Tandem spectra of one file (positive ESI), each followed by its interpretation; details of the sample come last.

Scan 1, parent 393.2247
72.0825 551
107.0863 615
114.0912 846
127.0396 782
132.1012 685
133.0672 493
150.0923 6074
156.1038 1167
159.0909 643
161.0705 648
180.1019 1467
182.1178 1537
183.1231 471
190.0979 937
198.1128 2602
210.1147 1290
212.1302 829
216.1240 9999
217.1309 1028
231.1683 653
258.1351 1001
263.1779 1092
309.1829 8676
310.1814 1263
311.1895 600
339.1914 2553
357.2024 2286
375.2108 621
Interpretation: C17H33N2O8+; most likely C17H32N2O8 as [M+H]+. No structure assigned. Likely class: Carboxylic acids and derivatives. Confidence 0.95. RT = 1.8 min.
Annotated peaks: 72.0825 C4H10N+; 107.0863 C8H11+; 114.0912 C6H12NO+; 127.0396 C6H7O3+; 133.0672 C9H9O+; 150.0923 C9H12NO+; 156.1038 C8H14NO2+; 180.1019 C10H14NO2+; 182.1178 C10H16NO2+; 198.1128 C10H16NO3+; 210.1147 C11H16NO3+; 212.1302 C11H18NO3+; 216.1240 C10H18NO4+; 258.1351 C12H20NO5+; 263.1779 C15H23N2O2+; 309.1829 C16H25N2O4+ (CH8O4 lost); 357.2024 C17H29N2O6+ (2 H2O lost)

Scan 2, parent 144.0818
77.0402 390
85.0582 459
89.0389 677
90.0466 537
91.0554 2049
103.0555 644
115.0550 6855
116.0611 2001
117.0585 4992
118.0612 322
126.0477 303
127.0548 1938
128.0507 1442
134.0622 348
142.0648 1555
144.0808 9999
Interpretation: Ion formula C10H10N+; adduct and structure open. Likely class: Indoles and derivatives. Confidence 1.00. RT = 1.7 min.
Annotated peaks: 77.0402 C6H5+ (C4H5N lost); 89.0389 C7H5+ (C3H5N lost); 91.0554 C7H7+ (C3H3N lost); 103.0555 C8H7+ (C2H3N lost); 115.0550 C9H7+ (CH3N lost); 127.0548 C10H7+ (NH3 lost); 128.0507 C9H6N+ (CH4 lost); 144.0808 precursor

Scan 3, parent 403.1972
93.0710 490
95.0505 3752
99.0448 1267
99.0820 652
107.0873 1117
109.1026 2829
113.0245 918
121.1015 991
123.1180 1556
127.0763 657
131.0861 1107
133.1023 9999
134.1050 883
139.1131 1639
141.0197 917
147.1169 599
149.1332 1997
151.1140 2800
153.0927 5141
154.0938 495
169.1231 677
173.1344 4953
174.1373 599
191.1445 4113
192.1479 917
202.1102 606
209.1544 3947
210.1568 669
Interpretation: Level 3: related to the [M+H-H2O]+ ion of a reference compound, CC(=O)CCC1=C(C)C(OC2OC(CO)C(O)C(O)C2O)C(O)CC1(C)C, with +O2 (+31.9898 Da). That gives C19H31O9+. Most simply two more oxygens, position undetermined. The scaffold is a hypothesis. RT = 2.5 min.
Annotated peaks: 93.0710 C7H9+; 95.0505 C6H7O+; 107.0873 C8H11+; 109.1026 C8H13+; 121.1015 C9H13+; 123.1180 C9H15+; 127.0763 C7H11O2+; 131.0861 C10H11+; 133.1023 C10H13+; 139.1131 C9H15O+; 141.0197 C6H5O4+; 147.1169 C11H15+; 149.1332 C11H17+; 151.1140 C10H15O+; 153.0927 C9H13O2+; 173.1344 C13H17+; 191.1445 C13H19O+; 209.1544 C13H21O2+

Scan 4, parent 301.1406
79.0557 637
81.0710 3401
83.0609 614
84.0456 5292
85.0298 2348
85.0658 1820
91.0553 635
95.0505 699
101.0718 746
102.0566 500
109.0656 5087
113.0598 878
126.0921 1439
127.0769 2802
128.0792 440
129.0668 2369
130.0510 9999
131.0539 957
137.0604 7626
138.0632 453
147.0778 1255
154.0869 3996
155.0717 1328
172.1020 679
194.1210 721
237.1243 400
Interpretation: C13H21N2O6+; most likely C13H20N2O6 as [M+H]+. No structure assigned. Likely class: Carboxylic acids and derivatives. Confidence 0.92. RT = 1.2 min.
Annotated peaks: 79.0557 C6H7+; 81.0710 C6H9+; 83.0609 C4H7N2+; 84.0456 C4H6NO+; 85.0298 C4H5O2+; 85.0658 C5H9O+; 91.0553 C7H7+; 95.0505 C6H7O+; 101.0718 C4H9N2O+; 102.0566 C4H8NO2+; 109.0656 C7H9O+; 113.0598 C6H9O2+; 126.0921 C7H12NO+; 127.0769 C7H11O2+; 129.0668 C5H9N2O2+; 130.0510 C5H8NO3+; 137.0604 C8H9O2+; 147.0778 C5H11N2O3+; 154.0869 C8H12NO2+; 155.0717 C8H11O3+; 237.1243 C12H17N2O3+ (CH2O2 + H2O lost)

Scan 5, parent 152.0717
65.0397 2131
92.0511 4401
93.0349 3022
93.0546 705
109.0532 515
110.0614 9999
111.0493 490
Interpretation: C8H10NO2+; most likely C8H9NO2 as [M+H]+. No structure assigned. Confidence 0.94. RT = 1.5 min.
Annotated peaks: 65.0397 C5H5+ (C3H5NO2 lost); 92.0511 C6H6N+ (C2H4O2 lost); 93.0349 C6H5O+ (C2H5NO lost); 110.0614 C6H8NO+ (C2H2O lost)
Candidates for C8H9NO2 [M+H]+, with the chance of each: Acetaminophen, CC(=O)Nc1ccc(O)cc1: 0.42; 2-Acetamidophenol, CC(=O)Nc1ccccc1O: 0.18; something else: 0.40

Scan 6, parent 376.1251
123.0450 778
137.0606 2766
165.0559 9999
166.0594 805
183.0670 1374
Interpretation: C15H22NO10+; most likely C15H18O10 as [M+NH4]+. No structure assigned. Likely class: Organooxygen compounds. Confidence 0.98. RT = 0.7 min.
Annotated peaks: 123.0450 C7H7O2+; 137.0606 C8H9O2+; 165.0559 C9H9O3+; 183.0670 C9H11O4+
Candidates for C15H18O10 [M+NH4]+, with the chance of each: O=C(O)CCc1cc(O)cc(OC2OC(C(=O)O)C(O)C(O)C2O)c1: 0.08; O=C(CCc1cc(O)cc(O)c1)OC1OC(C(=O)O)C(O)C(O)C1O (in silico): 0.03; something else: 0.89

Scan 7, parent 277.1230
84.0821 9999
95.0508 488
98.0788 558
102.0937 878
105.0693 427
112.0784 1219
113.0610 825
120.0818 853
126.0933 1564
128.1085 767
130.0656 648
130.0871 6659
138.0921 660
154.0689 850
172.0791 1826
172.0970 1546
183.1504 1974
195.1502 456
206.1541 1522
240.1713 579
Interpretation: C11H21N2O4S+; most likely C11H20N2O4S as [M+H]+. No structure assigned. Likely class: Carboxylic acids and derivatives. Confidence 0.95. RT = 2.4 min.
Annotated peaks: 84.0821 C5H10N+; 95.0508 C6H7O+; 105.0693 C8H9+; 113.0610 C6H9O2+; 120.0818 C8H10N+; 126.0933 C7H12NO+; 128.1085 C7H14NO+; 130.0656 C9H8N+; 130.0871 C6H12NO2+; 138.0921 C8H12NO+; 154.0689 C8H12NS+; 172.0791 C8H14NOS+; 172.0970 C8H14NO3+; 183.1504 C10H19N2O+ (CH2O3S lost); 195.1502 C11H19N2O+ (H2O3S lost)
Candidates for C11H20N2O4S [M+H]+, with the chance of each: CC(=O)NC(CCCCNC(=O)CCS)C(=O)O (in silico): 0.14; something else: 0.86

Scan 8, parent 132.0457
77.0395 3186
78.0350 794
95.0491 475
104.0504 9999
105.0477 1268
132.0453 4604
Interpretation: Ion formula C8H6NO+; adduct and structure open. Confidence 1.00. RT = 1.0 min.
Annotated peaks: 77.0395 C6H5+ (C2HNO lost); 78.0350 C5H4N+ (C3H2O lost); 104.0504 C7H6N+ (CO lost); 132.0453 precursor
Candidates for C8H5NO [M+H]+, with the chance of each: 4-cyanobenzaldehyde, N#Cc1ccc(C=O)cc1: 0.09; indol-5-one, O=C1C=CC2=NC=CC2=C1: 0.04; 3-methylidene-6-oxocyclohexa-1,4-diene-1-carbonitrile, C=C1C=CC(=O)C(C#N)=C1: 0.03; something else: 0.84

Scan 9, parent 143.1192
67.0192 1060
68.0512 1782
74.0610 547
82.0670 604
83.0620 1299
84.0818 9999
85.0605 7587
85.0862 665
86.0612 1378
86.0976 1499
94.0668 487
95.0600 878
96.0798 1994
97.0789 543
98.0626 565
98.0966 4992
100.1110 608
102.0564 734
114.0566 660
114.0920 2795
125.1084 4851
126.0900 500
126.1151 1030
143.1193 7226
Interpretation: Ion formula C7H15N2O+; adduct and structure open. Confidence 0.99. RT = 0.3 min.
Annotated peaks: 67.0192 C4H3O+ (C3H12N2 lost); 68.0512 C4H6N+ (C3H9NO lost); 74.0610 C3H8NO+ (C4H7N lost); 82.0670 C5H8N+ (C2H7NO lost); 83.0620 C4H7N2+ (C3H8O lost); 84.0818 C5H10N+ (C2H5NO lost); 86.0976 C5H12N+ (C2H3NO lost); 94.0668 C6H8N+ (CH7NO lost); 95.0600 C5H7N2+ (C2H8O lost); 98.0966 C6H12N+ (CH3NO lost); 114.0920 C6H12NO+ (CH3N lost); 125.1084 C7H13N2+ (H2O lost); 143.1193 precursor

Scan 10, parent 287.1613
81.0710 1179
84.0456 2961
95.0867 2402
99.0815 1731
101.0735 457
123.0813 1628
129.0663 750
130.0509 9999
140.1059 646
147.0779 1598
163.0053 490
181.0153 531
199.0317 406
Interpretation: C13H23N2O5+; most likely C13H22N2O5 as [M+H]+. No structure assigned. Likely class: Carboxylic acids and derivatives. Confidence 0.93. RT = 1.8 min.
Annotated peaks: 81.0710 C6H9+; 84.0456 C4H6NO+; 95.0867 C7H11+; 99.0815 C6H11O+; 123.0813 C8H11O+; 129.0663 C5H9N2O2+; 130.0509 C5H8NO3+; 147.0779 C5H11N2O3+

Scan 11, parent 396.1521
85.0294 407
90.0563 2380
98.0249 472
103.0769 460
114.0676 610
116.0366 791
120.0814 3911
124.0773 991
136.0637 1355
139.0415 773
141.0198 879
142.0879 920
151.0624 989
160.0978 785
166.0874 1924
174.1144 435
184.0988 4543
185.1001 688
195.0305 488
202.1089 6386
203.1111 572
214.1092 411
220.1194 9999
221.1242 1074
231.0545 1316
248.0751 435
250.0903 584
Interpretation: C15H26NO11+; most likely C15H25NO11 as [M+H]+. No structure assigned. Confidence 0.95. RT = 0.5 min.
Annotated peaks: 85.0294 C4H5O2+; 90.0563 C3H8NO2+; 98.0249 C4H4NO2+; 103.0769 C5H11O2+; 120.0814 C8H10N+; 124.0773 C7H10NO+; 141.0198 C6H5O4+; 142.0879 C7H12NO2+; 151.0624 C5H11O5+; 160.0978 C7H14NO3+; 166.0874 C9H12NO2+; 174.1144 C8H16NO3+; 184.0988 C9H14NO3+; 195.0305 C9H7O5+; 202.1089 C9H16NO4+; 214.1092 C10H16NO4+; 220.1194 C9H18NO5+
Candidates for C15H25NO11 [M+H]+, with the chance of each: CC(C)(CO)C(O)C(=O)NCCC(=O)OC1OC(C(=O)O)C(O)C(O)C1O (in silico): 0.17; something else: 0.83

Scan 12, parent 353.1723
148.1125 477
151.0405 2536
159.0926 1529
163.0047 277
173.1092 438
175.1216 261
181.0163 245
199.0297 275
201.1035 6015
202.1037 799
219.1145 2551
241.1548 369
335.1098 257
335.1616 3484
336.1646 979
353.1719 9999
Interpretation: C17H25N2O6+; most likely C17H24N2O6 as [M+H]+. No structure assigned. Confidence 0.91. RT = 2.3 min.
Annotated peaks: 148.1125 C10H14N+; 151.0405 C8H7O3+; 159.0926 C10H11N2+; 173.1092 C11H13N2+; 201.1035 C12H13N2O+; 219.1145 C12H15N2O2+; 241.1548 C12H21N2O3+; 335.1616 C17H23N2O5+ (H2O lost); 353.1719 precursor

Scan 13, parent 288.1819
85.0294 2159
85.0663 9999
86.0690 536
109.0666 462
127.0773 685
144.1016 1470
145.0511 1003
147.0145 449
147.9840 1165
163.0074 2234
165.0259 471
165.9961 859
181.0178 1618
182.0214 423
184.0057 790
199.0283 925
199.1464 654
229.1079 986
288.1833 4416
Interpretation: Ion formula C14H26NO5+; adduct and structure open. Likely class: Fatty Acyls. Confidence 0.98. RT = 1.9 min.
Annotated peaks: 85.0294 C4H5O2+; 85.0663 C5H9O+; 109.0666 C7H9O+; 127.0773 C7H11O2+; 144.1016 C7H14NO2+; 145.0511 C6H9O4+; 229.1079 C11H17O5+ (C3H9N lost); 288.1833 precursor

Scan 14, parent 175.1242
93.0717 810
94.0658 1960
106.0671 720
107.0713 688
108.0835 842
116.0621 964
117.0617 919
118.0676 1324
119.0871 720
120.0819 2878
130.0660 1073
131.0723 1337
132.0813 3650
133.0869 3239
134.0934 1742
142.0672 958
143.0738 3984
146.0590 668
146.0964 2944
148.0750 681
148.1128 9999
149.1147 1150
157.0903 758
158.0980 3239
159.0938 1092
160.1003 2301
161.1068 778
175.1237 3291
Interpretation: Ion formula C11H15N2+; adduct and structure open. Confidence 0.99. RT = 0.9 min.
Annotated peaks: 93.0717 C7H9+ (C4H6N2 lost); 94.0658 C6H8N+ (C5H7N lost); 106.0671 C7H8N+ (C4H7N lost); 119.0871 C9H11+ (C2H4N2 lost); 120.0819 C8H10N+ (C3H5N lost); 130.0660 C9H8N+ (C2H7N lost); 132.0813 C9H10N+ (C2H5N lost); 146.0964 C10H12N+ (CH3N lost); 148.1128 C10H14N+ (HCN lost); 158.0980 C11H12N+ (NH3 lost); 159.0938 C10H11N2+ (CH4 lost); 175.1237 precursor

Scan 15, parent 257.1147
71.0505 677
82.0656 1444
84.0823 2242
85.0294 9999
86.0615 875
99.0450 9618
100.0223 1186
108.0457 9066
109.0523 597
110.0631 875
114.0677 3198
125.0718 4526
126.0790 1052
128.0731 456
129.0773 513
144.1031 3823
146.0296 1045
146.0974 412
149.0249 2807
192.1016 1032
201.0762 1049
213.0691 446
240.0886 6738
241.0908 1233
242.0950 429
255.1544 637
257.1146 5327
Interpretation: C11H17N2O5+; most likely C11H16N2O5 as [M+H]+. No structure assigned. Confidence 0.87. RT = 0.4 min.
Annotated peaks: 71.0505 C4H7O+; 82.0656 C5H8N+; 84.0823 C5H10N+; 85.0294 C4H5O2+; 86.0615 C4H8NO+; 99.0450 C5H7O2+; 108.0457 C6H6NO+; 125.0718 C6H9N2O+; 144.1031 C7H14NO2+; 146.0974 C10H12N+; 149.0249 C8H5O3+; 201.0762 C9H13O5+ (C2H4N2 lost); 240.0886 C11H14NO5+ (NH3 lost); 257.1146 precursor
Candidates for C11H16N2O5 [M+H]+, with the chance of each: 1-(beta-Ribofuranosyl)-1,4-dihydronicotinamide, NC(=O)C1=CN(C2OC(CO)C(O)C2O)C=CC1: 0.49; something else: 0.51

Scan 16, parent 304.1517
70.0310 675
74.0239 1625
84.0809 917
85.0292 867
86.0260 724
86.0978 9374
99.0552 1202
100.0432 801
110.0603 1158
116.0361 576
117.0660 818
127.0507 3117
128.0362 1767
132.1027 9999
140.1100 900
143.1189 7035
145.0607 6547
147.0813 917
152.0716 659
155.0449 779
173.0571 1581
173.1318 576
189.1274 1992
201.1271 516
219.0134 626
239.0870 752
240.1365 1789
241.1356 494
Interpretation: C12H22N3O6+; most likely C12H21N3O6 as [M+H]+. No structure assigned. Likely class: Polypeptides. Confidence 0.96. RT = 1.0 min.
Annotated peaks: 74.0239 C2H4NO2+; 84.0809 C5H10N+; 85.0292 C4H5O2+; 86.0978 C5H12N+; 99.0552 C4H7N2O+; 110.0603 C6H8NO+; 116.0361 C4H6NO3+; 117.0660 C4H9N2O2+; 127.0507 C5H7N2O2+; 128.0362 C5H6NO3+; 132.1027 C6H14NO2+; 143.1189 C7H15N2O+; 145.0607 C5H9N2O3+; 147.0813 C10H11O+; 152.0716 C8H10NO2+; 155.0449 C6H7N2O3+; 173.0571 C6H9N2O4+; 240.1365 C11H18N3O3+ (CH2O2 + H2O lost)
Candidates for C12H21N3O6 [M+H]+, with the chance of each: Asp-Gly-Leu, CC(C)CC(NC(=O)CNC(=O)C(N)CC(=O)O)C(=O)O: 0.16; Asp-Gly-Ile, CCC(C)C(NC(=O)CNC(=O)C(N)CC(=O)O)C(=O)O: 0.09; something else: 0.75

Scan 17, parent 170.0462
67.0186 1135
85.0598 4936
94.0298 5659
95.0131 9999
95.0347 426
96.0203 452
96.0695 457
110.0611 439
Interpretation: C7H8NO4+; most likely C7H7NO4 as [M+H]+. No structure assigned. Confidence 0.98. RT = 0.7 min.
Annotated peaks: 67.0186 C4H3O+; 94.0298 C5H4NO+ (C2H4O3 lost); 95.0131 C5H3O2+ (C2H5NO2 lost)
Candidates for C7H7NO4 [M+H]+, with the chance of each: COC(=O)NC(=O)c1ccco1 (in silico): 0.14; N-(2-furoyl)glycine, O=C(O)CNC(=O)c1ccco1: 0.14; something else: 0.72

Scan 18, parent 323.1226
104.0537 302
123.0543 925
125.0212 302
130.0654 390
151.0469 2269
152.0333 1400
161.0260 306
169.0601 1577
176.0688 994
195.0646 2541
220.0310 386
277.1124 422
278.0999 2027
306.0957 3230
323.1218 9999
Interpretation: C13H20N2NaO6+; most likely C13H20N2O6 as [M+Na]+. No structure assigned. Likely class: Carboxylic acids and derivatives. Confidence 0.96. RT = 1.2 min.
Annotated peaks: 123.0543 C4H8N2NaO+; 130.0654 C9H8N+; 152.0333 C5H7NNaO3+; 161.0260 C9H5O3+; 169.0601 C5H10N2NaO3+; 176.0688 C8H11NNaO2+; 195.0646 C8H12NaO4+; 278.0999 C12H17NNaO5+ (CH3NO lost); 306.0957 C13H17NNaO6+ (NH3 lost); 323.1218 precursor

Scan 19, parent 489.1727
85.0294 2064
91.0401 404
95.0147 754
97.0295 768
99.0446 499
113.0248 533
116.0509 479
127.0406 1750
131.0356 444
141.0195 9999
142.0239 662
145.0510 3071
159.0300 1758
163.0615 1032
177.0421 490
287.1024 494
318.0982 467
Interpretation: C20H29N2O12+; most likely C20H25NO12 as [M+NH4]+. No structure assigned. Likely class: Organooxygen compounds. Confidence 0.98. RT = 2.2 min.
Annotated peaks: 85.0294 C4H5O2+; 91.0401 C3H7O3+; 95.0147 C5H3O2+; 97.0295 C5H5O2+; 99.0446 C5H7O2+; 113.0248 C5H5O3+; 116.0509 C8H6N+; 127.0406 C6H7O3+; 131.0356 C5H7O4+; 141.0195 C6H5O4+; 145.0510 C6H9O4+; 159.0300 C6H7O5+; 163.0615 C6H11O5+; 177.0421 C6H9O6+

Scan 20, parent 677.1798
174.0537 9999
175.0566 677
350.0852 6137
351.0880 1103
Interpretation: Ion formula C28H34N2NaO16+; adduct and structure open. Likely class: Organooxygen compounds. Confidence 0.92. RT = 1.6 min.
Annotated peaks: 174.0537 C8H9NNaO2+

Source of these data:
Sample origin: Homo sapiens
Instrument: maXis
Treatment: after probiotic supplement
Method: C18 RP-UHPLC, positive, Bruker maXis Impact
Material: urine
Clinical group: pregnant
Title: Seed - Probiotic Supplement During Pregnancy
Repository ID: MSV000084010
